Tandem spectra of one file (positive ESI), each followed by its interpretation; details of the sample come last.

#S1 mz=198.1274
91.054(100.0) <C7H7+>
95.049(2.2)
100.076(8.0)
106.065(4.2) <C7H8N+ (C7H8 lost)>
114.091(3.7)
141.001(7.2)
152.038(3.8)
154.033(2.0)
170.048(4.5)
180.032(10.6)
180.110(2.6)
181.101(8.5) <C14H13+ (NH3 lost)>
198.128(33.4) <C14H16N+ (precursor)>
The ion is C14H16N+. Likely class: Benzene and substituted derivatives. (p = 1.00). Retention 12.8 min.

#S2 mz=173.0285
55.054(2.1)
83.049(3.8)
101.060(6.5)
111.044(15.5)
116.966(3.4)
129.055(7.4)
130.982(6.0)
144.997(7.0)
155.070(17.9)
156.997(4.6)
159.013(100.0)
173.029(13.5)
Unknown. Retention 12.6 min.

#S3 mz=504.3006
55.018(2.6)
73.028(12.2) <C3H5O2+>
87.044(6.5) <C4H7O2+>
89.060(26.8) <C4H9O2+>
99.044(100.0) <C5H7O2+>
117.055(21.9) <C5H9O3+>
133.086(15.4) <C6H13O3+>
143.070(2.6)
161.081(9.4) <C7H13O4+>
177.112(2.8)
Likely formula C21H42O12 ([M+NH4]+, ion C21H46NO12+). Likely class: Carboxylic acids and derivatives. (p = 0.94). Retention 12.8 min.
Ranked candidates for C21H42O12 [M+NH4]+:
- O=C(O)CCOCCOCCOCCOCCOCCOCCOCCOCCOCCO: 26%
- O=C(CCOCCOCCOCCOCCOCCOCCOCCOCCO)OCCO (in silico): 7%
- something else: 67%

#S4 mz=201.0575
81.070(0.7)
114.055(0.9)
123.044(1.8) <C7H7O2+ (C2H6OS lost)>
123.117(0.8)
125.060(0.6)
138.067(25.1) <C8H10O2+•>
145.101(0.5)
154.062(0.8)
159.080(0.8)
168.024(1.0)
173.096(0.5)
183.102(0.6)
184.055(3.9) <C9H12O2S+•>
186.034(18.1) <C8H10O3S+•>
201.058(100.0) <C9H13O3S+ (precursor)>
Likely formula C9H12O3S ([M+H]+, ion C9H13O3S+). (p = 0.95). Retention 12.7 min.

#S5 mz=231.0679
153.054(4.4) <C8H9O3+ (C2H6OS lost)>
168.078(18.6) <C9H12O3+•>
171.080(2.5)
185.132(2.8)
189.127(2.0)
199.042(3.7)
203.107(6.8)
213.091(2.8)
213.127(3.0)
214.066(100.0) <C10H14O3S+•>
216.045(48.8) <C9H12O4S+•>
231.068(93.2) <C10H15O4S+ (precursor)>
Likely formula C10H14O4S ([M+H]+, ion C10H15O4S+). Likely class: Benzene and substituted derivatives. (p = 0.97). Retention 12.9 min.
Ranked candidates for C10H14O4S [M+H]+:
- 1,2,3-trimethoxy-5-methylsulfinylbenzene, COc1cc(S(C)=O)cc(OC)c1OC: 14%
- COc1cc(OC)c([S+](C)[O-])cc1OC (in silico): 9%
- COc1cc([S+](C)[O-])c(C)c(O)c1OC (in silico): 3%
- something else: 74%

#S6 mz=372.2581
59.049(16.6) <C3H7O+>
72.081(2.4)
87.044(7.2) <C4H7O2+>
89.060(100.0) <C4H9O2+>
91.057(6.0)
100.076(3.4)
103.075(10.4) <C5H11O2+>
107.070(3.0)
131.070(4.3) <C6H11O3+>
133.086(63.4) <C6H13O3+>
147.101(6.9) <C7H15O3+>
177.112(13.5) <C8H17O4+>
239.148(2.0)
253.079(4.7)
286.009(3.0)
297.190(4.8) <C13H29O7+ (C3H9NO lost)>
Likely formula C16H34O8 ([M+NH4]+, ion C16H38NO8+). (p = 0.97). Retention 12.8 min.
Ranked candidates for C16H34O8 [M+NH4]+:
- COCCOCCOCCOCCOCCOCCOCCOC: 8%
- CC(O)COC(C)COCCOCCOCCOCCOCCO (in silico): 6%
- OCCCOCCOCCOCCOCCOCCOCCCO: 4%
- something else: 82%

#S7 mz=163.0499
55.054(1.3)
57.070(2.2)
89.060(3.0)
90.034(1.4)
93.070(1.3)
101.096(1.6)
102.968(1.3)
105.034(2.5) <C7H5O+ (CH2N2O lost)>
105.070(1.5)
107.085(2.5)
117.045(2.2)
117.070(1.2)
121.065(4.3)
121.101(3.7)
131.049(1.5)
133.029(1.9)
135.044(1.6)
135.080(6.2)
135.117(2.1)
145.040(56.5) <C8H5N2O+ (H2O lost)>
145.064(4.7)
145.101(2.8)
146.047(21.2) <C8H6N2O+•>
163.050(100.0) <C8H7N2O2+ (precursor)>
Likely formula C8H6N2O2 ([M+H]+, ion C8H7N2O2+). (p = 1.00). Retention 12.8 min.
Ranked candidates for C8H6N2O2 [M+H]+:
- Quindoxin, [O-][n+]1cc[n+]([O-])c2ccccc21: 30%
- [O-][n+]1ccnc2ccc(O)cc21 (in silico): 6%
- 2,3-dihydrophthalazine-1,4-dione, O=c1[nH][nH]c(=O)c2ccccc12: 5%
- something else: 59%

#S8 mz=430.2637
87.044(19.0) <C4H7O2+>
89.060(100.0) <C4H9O2+>
107.070(2.1)
113.060(22.9) <C6H9O2+>
131.070(4.7) <C6H11O3+>
133.086(66.0) <C6H13O3+>
175.096(3.1)
177.112(12.8) <C8H17O4+>
219.122(2.1)
395.225(2.4)
Likely formula C18H36O10 ([M+NH4]+, ion C18H40NO10+). (p = 0.97). Retention 12.8 min.
Ranked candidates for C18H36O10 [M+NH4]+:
- O=C(O)CCCOCCOCCOCCOCCOCCOCCOCCO (in silico): 8%
- COC(=O)CCOCCOCCOCCOCCOCCOCCOCCO: 8%
- O=CCOCCOCCOCCOCCOCCOCCOCCOCCO (in silico): 4%
- something else: 80%

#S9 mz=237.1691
57.034(3.9)
59.049(100.0) <C3H7O+>
69.070(2.4)
93.070(2.6)
101.060(2.1)
103.075(47.2) <C5H11O2+>
108.118(2.3)
109.065(3.0)
117.091(3.5)
123.080(2.1)
135.080(3.7)
139.075(2.7)
145.101(2.6)
149.096(4.0) <C10H13O+ (CH12O4 lost)>
149.133(2.2)
151.075(2.5)
159.117(3.5)
161.096(2.6)
161.117(2.9)
173.096(3.3)
173.133(2.1)
175.112(3.3)
177.091(6.1)
177.127(3.5)
191.071(2.8)
191.106(7.0)
193.085(2.4)
201.091(2.8)
205.097(2.4)
219.048(4.9)
219.065(2.9)
219.101(7.4)
219.112(2.7)
219.138(6.2)
219.175(2.5)
223.063(4.1)
Likely formula C11H24O5 ([M+H]+, ion C11H25O5+). Likely class: Organooxygen compounds. (p = 0.93). Retention 12.6 min.

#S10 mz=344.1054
119.060(30.2) <C7H7N2+>
154.032(4.3) <C7H8NOS+>
194.081(3.0)
195.089(4.2)
212.092(2.5)
226.053(100.0) <C10H12NO3S+>
310.118(3.3)
311.126(23.2) <C17H17N3O3+•>
344.106(68.2) <C17H18N3O3S+ (precursor)>
Likely formula C17H17N3O3S ([M+H]+, ion C17H18N3O3S+). Likely class: Benzimidazoles. (p = 0.99). Retention 12.7 min.
Ranked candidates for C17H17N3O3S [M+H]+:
- Cc1c(OCCC(=O)O)ccnc1CSc1nc2ccccc2[nH]1 (in silico): 22%
- something else: 78%

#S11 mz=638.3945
57.034(2.5)
87.044(12.6) <C4H7O2+>
89.060(100.0) <C4H9O2+>
99.044(2.2)
101.060(10.4) <C5H9O2+>
107.070(2.2)
131.070(2.8)
133.086(84.3) <C6H13O3+>
145.086(9.1) <C7H13O3+>
177.112(17.1) <C8H17O4+>
Likely formula C27H56O15 ([M+NH4]+, ion C27H60NO15+). Likely class: Glycerolipids. (p = 0.96). Retention 12.8 min.
Ranked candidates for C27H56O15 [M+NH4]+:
- OCCOCCOCCOCCOCCOCCOCCOCCOCCOCCOCCOCOCCOCCO: 11%
- OCCOCCOCCOCCOCCOCCOCC(O)COCCOCCOCCOCCOCCOCCO (in silico): 10%
- something else: 79%

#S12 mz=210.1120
95.085(3.1)
123.080(2.2)
124.076(16.8) <C7H10NO+ (C4H6O2 lost)>
128.071(2.1)
140.107(12.3) <C8H14NO+ (C3H2O2 lost)>
164.107(47.3) <C10H14NO+ (CH2O2 lost)>
182.048(2.4)
182.118(2.4)
192.102(100.0) <C11H14NO2+ (H2O lost)>
210.112(26.4) <C11H16NO3+ (precursor)>
Likely formula C11H15NO3 ([M+H]+, ion C11H16NO3+). (p = 0.84). Retention 12.7 min.

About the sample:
MS platform: Q Exactive HF
Run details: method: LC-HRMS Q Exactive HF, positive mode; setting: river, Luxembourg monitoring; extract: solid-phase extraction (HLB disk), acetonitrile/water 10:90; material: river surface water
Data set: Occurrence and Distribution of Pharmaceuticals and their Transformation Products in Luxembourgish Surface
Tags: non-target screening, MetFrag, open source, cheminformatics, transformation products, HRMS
